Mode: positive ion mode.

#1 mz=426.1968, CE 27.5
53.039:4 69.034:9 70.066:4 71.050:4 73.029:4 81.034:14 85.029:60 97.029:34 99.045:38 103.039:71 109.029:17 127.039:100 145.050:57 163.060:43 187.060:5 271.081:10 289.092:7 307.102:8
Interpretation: C17H32NO11+; most likely C17H28O11 as [M+NH4]+. No structure assigned. Confidence 1.00.
Fragment ions: m/z 53.039 C4H5+; m/z 69.034 C4H5O+; m/z 73.029 C3H5O2+; m/z 81.034 C5H5O+; m/z 85.029 C4H5O2+; m/z 97.029 C5H5O2+; m/z 99.045 C5H7O2+; m/z 103.039 C4H7O3+; m/z 109.029 C6H5O2+; m/z 127.039 C6H7O3+; m/z 145.050 C6H9O4+; m/z 163.060 C6H11O5+; m/z 187.060 C8H11O5+; m/z 307.102 C12H19O9+

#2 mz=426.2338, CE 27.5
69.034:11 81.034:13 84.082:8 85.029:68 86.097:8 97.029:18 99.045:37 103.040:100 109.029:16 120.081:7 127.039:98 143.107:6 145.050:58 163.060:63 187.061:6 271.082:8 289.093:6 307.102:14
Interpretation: C18H36NO10+; most likely C18H32O10 as [M+NH4]+. No structure assigned. Class: Saccharolipids. Confidence 0.99.
Fragment ions: m/z 69.034 C4H5O+; m/z 81.034 C5H5O+; m/z 85.029 C4H5O2+; m/z 97.029 C5H5O2+; m/z 99.045 C5H7O2+; m/z 103.040 C4H7O3+; m/z 109.029 C6H5O2+; m/z 127.039 C6H7O3+; m/z 143.107 C8H15O2+; m/z 145.050 C6H9O4+; m/z 163.060 C6H11O5+; m/z 187.061 C8H11O5+

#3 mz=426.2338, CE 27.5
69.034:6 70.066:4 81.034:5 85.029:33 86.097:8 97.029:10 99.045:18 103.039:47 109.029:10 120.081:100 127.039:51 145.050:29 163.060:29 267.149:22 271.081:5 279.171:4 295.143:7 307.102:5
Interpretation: Composition C18H36NO10+; not identified further. Class: Saccharolipids. Confidence 1.00.
Fragment ions: m/z 69.034 C4H5O+; m/z 81.034 C5H5O+; m/z 85.029 C4H5O2+; m/z 97.029 C5H5O2+; m/z 99.045 C5H7O2+; m/z 103.039 C4H7O3+; m/z 109.029 C6H5O2+; m/z 127.039 C6H7O3+; m/z 145.050 C6H9O4+; m/z 163.060 C6H11O5+

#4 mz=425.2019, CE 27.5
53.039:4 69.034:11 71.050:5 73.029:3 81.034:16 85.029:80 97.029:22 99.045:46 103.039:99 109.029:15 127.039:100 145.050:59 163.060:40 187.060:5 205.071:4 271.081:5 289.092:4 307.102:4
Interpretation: C18H33O11+; most likely C18H32O11 as [M+H]+. No structure assigned. Class: Saccharolipids. Confidence 0.93.
Fragment ions: m/z 53.039 C4H5+; m/z 69.034 C4H5O+; m/z 71.050 C4H7O+; m/z 81.034 C5H5O+; m/z 85.029 C4H5O2+; m/z 97.029 C5H5O2+; m/z 99.045 C5H7O2+; m/z 103.039 C4H7O3+; m/z 109.029 C6H5O2+; m/z 127.039 C6H7O3+; m/z 145.050 C6H9O4+; m/z 163.060 C6H11O5+; m/z 187.060 C8H11O5+

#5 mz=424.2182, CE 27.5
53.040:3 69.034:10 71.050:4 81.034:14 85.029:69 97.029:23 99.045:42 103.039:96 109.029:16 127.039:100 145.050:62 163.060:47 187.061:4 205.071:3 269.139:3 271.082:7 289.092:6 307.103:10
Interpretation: C18H34NO10+; most likely C18H30O10 as [M+NH4]+. No structure assigned. Class: Saccharolipids. Confidence 0.99.
Structure candidates for C18H30O10 [M+NH4]+, most likely first: 16% CCC=CCCOC1OC(COC(=O)CC(C)(O)CC(=O)O)C(O)C(O)C1O (in silico); 84% other
Fragment ions: m/z 69.034 C4H5O+; m/z 81.034 C5H5O+; m/z 85.029 C4H5O2+; m/z 97.029 C5H5O2+; m/z 99.045 C5H7O2+; m/z 103.039 C4H7O3+; m/z 109.029 C6H5O2+; m/z 127.039 C6H7O3+; m/z 145.050 C6H9O4+; m/z 163.060 C6H11O5+; m/z 187.061 C8H11O5+; m/z 307.103 C12H19O9+

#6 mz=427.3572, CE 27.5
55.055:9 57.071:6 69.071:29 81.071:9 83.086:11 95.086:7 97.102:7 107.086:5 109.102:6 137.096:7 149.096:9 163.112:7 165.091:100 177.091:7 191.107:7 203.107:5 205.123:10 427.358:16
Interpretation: Composition C29H47O2+; not identified further. Class: Prenol lipids. Confidence 0.99.
Fragment ions: m/z 55.055 C4H7+; m/z 57.071 C4H9+; m/z 69.071 C5H9+; m/z 81.071 C6H9+; m/z 83.086 C6H11+; m/z 95.086 C7H11+; m/z 97.102 C7H13+; m/z 107.086 C8H11+; m/z 109.102 C8H13+; m/z 137.096 C9H13O+; m/z 149.096 C10H13O+; m/z 163.112 C11H15O+; m/z 165.091 C10H13O2+; m/z 177.091 C11H13O2+; m/z 191.107 C12H15O2+; m/z 203.107 C13H15O2+; m/z 205.123 C13H17O2+; m/z 427.358 precursor

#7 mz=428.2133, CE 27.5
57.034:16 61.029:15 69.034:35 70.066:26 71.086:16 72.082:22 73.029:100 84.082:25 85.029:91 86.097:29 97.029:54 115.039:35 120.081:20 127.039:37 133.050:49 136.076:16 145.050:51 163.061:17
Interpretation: Composition C17H34NO11+; not identified further. Confidence 0.99.
Fragment ions: m/z 57.034 C3H5O+; m/z 61.029 C2H5O2+; m/z 69.034 C4H5O+; m/z 71.086 C5H11+; m/z 73.029 C3H5O2+; m/z 85.029 C4H5O2+; m/z 97.029 C5H5O2+; m/z 115.039 C5H7O3+; m/z 127.039 C6H7O3+; m/z 133.050 C5H9O4+; m/z 145.050 C6H9O4+; m/z 163.061 C6H11O5+

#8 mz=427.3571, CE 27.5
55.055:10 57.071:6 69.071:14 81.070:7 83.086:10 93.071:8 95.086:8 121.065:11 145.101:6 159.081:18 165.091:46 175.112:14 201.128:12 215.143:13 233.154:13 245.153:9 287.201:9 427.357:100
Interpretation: Ion formula probably C29H47O2+. Confidence 0.90.
Fragment ions: m/z 55.055 C4H7+; m/z 57.071 C4H9+; m/z 69.071 C5H9+; m/z 81.070 C6H9+; m/z 83.086 C6H11+; m/z 93.071 C7H9+; m/z 95.086 C7H11+; m/z 121.065 C8H9O+; m/z 145.101 C11H13+; m/z 159.081 C11H11O+; m/z 165.091 C10H13O2+; m/z 175.112 C12H15O+; m/z 201.128 C14H17O+; m/z 215.143 C15H19O+; m/z 233.154 C15H21O2+; m/z 245.153 C16H21O2+; m/z 287.201 C19H27O2+; m/z 427.357 precursor

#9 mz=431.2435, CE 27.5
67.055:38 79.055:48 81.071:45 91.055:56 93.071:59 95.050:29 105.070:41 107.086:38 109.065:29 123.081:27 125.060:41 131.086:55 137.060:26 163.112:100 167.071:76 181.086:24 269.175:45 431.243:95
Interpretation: Composition C25H35O6+; not identified further. Confidence 0.99.
Fragment ions: m/z 67.055 C5H7+; m/z 79.055 C6H7+; m/z 81.071 C6H9+; m/z 91.055 C7H7+; m/z 93.071 C7H9+; m/z 95.050 C6H7O+; m/z 105.070 C8H9+; m/z 107.086 C8H11+; m/z 109.065 C7H9O+; m/z 123.081 C8H11O+; m/z 125.060 C7H9O2+; m/z 131.086 C10H11+; m/z 137.060 C8H9O2+; m/z 163.112 C11H15O+; m/z 167.071 C9H11O3+; m/z 181.086 C10H13O3+; m/z 269.175 C15H25O4+; m/z 431.243 precursor

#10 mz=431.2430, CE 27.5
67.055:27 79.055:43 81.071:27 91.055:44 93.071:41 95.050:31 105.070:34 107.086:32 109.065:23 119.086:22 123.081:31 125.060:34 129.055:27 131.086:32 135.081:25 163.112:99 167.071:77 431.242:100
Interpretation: Composition C25H35O6+; not identified further. Confidence 0.99.
Fragment ions: m/z 67.055 C5H7+; m/z 79.055 C6H7+; m/z 81.071 C6H9+; m/z 91.055 C7H7+; m/z 93.071 C7H9+; m/z 95.050 C6H7O+; m/z 105.070 C8H9+; m/z 107.086 C8H11+; m/z 109.065 C7H9O+; m/z 119.086 C9H11+; m/z 123.081 C8H11O+; m/z 125.060 C7H9O2+; m/z 129.055 C6H9O3+; m/z 131.086 C10H11+; m/z 135.081 C9H11O+; m/z 163.112 C11H15O+; m/z 167.071 C9H11O3+; m/z 431.242 precursor

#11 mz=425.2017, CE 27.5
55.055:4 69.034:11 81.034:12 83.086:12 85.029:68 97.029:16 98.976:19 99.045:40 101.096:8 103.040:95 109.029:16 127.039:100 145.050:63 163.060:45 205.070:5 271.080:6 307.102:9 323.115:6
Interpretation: C18H33O11+; most likely C18H32O11 as [M+H]+. No structure assigned. Class: Saccharolipids. Confidence 0.92.
Fragment ions: m/z 55.055 C4H7+; m/z 69.034 C4H5O+; m/z 81.034 C5H5O+; m/z 83.086 C6H11+; m/z 85.029 C4H5O2+; m/z 97.029 C5H5O2+; m/z 99.045 C5H7O2+; m/z 101.096 C6H13O+; m/z 103.040 C4H7O3+; m/z 109.029 C6H5O2+; m/z 127.039 C6H7O3+; m/z 145.050 C6H9O4+; m/z 163.060 C6H11O5+

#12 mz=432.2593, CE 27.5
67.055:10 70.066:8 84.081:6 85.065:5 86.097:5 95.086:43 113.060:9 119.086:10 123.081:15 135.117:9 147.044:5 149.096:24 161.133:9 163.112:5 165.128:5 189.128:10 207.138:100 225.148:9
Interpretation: C21H38NO8+; most likely C21H34O8 as [M+NH4]+. No structure assigned. Confidence 0.92.
Fragment ions: m/z 67.055 C5H7+; m/z 85.065 C5H9O+; m/z 95.086 C7H11+; m/z 113.060 C6H9O2+; m/z 119.086 C9H11+; m/z 123.081 C8H11O+; m/z 135.117 C10H15+; m/z 147.044 C9H7O2+; m/z 149.096 C10H13O+; m/z 161.133 C12H17+; m/z 163.112 C11H15O+; m/z 165.128 C11H17O+; m/z 189.128 C13H17O+; m/z 207.138 C13H19O2+

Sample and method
Study organism: Begonia cucullata
Acquired on: Q Exactive
Dataset: Reference metabolome of Begonia cucullata, several tissues, redundant spectra removed
